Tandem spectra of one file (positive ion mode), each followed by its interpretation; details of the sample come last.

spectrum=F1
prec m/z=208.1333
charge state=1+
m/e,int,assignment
67.055,8,C5H7+
69.034,4,C4H5O+
69.070,8,C5H9+
82.066,30,C5H8N+
95.050,15,C6H7O+
99.081,4,C6H11O+
106.066,8,C7H8N+
108.045,8,C6H6NO+
124.076,4,C7H10NO+ (C5H8O lost)
127.075,10,C7H11O2+ (C5H7N lost)
131.085,6,C10H11+ (C2H7NO2 lost)
133.089,6,
134.096,32,C9H12N+ (C3H6O2 lost)
148.112,100,C10H14N+ (C2H4O2 lost)
152.071,25,C8H10NO2+ (C4H8 lost)
162.091,35,C10H12NO+ (C2H6O lost)
176.107,35,C11H14NO+ (CH4O lost)
180.102,5,C10H14NO2+ (C2H4 lost)
208.133,36,C12H18NO2+ precursor
//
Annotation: Composition C12H18NO2+; not identified further. Elutes at 215 s.

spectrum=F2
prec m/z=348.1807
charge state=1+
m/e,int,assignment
91.054,13,C7H7+
94.065,8,C6H8N+
105.070,8,C8H9+
112.076,17,C6H10NO+
117.070,8,C9H9+
120.081,13,C8H10N+
129.070,12,C10H9+
138.091,100,C8H12NO+
145.064,9,C10H9O+
150.091,14,C9H12NO+
152.106,14,C9H14NO+
162.092,8,C10H12NO+
164.107,57,C10H14NO+
171.080,8,C12H11O+
174.091,10,C11H12NO+
176.107,28,C11H14NO+
180.102,22,C10H14NO2+
192.102,54,C11H14NO2+
194.117,17,C11H16NO2+
210.113,55,C11H16NO3+
240.138,27,C16H18NO+
330.169,14,
//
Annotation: Ion C19H26NO5+, likely [M+H]+ of C19H25NO5; structure open. Elutes at 213 s.

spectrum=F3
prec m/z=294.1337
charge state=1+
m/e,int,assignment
57.071,25,C4H9+
85.065,13,C5H9O+
119.049,8,C8H7O+
123.044,5,C7H7O2+
135.044,7,C8H7O2+
136.076,100,C8H10NO+
165.054,20,C9H9O3+
182.081,18,C9H12NO3+
219.229,9,
219.256,6,
248.127,5,
//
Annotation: Ion C15H20NO5+, likely [M+H]+ of C15H19NO5; structure open. Class: Carboxylic acids and derivatives. Elutes at 215 s.

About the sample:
The study covers: Botrytis cinerea, Bacillus subtilis
Acquired on: Q Exactive HF
Method: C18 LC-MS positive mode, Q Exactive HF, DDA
Dataset: Botrytis-Bacillus - Interaction
Tags: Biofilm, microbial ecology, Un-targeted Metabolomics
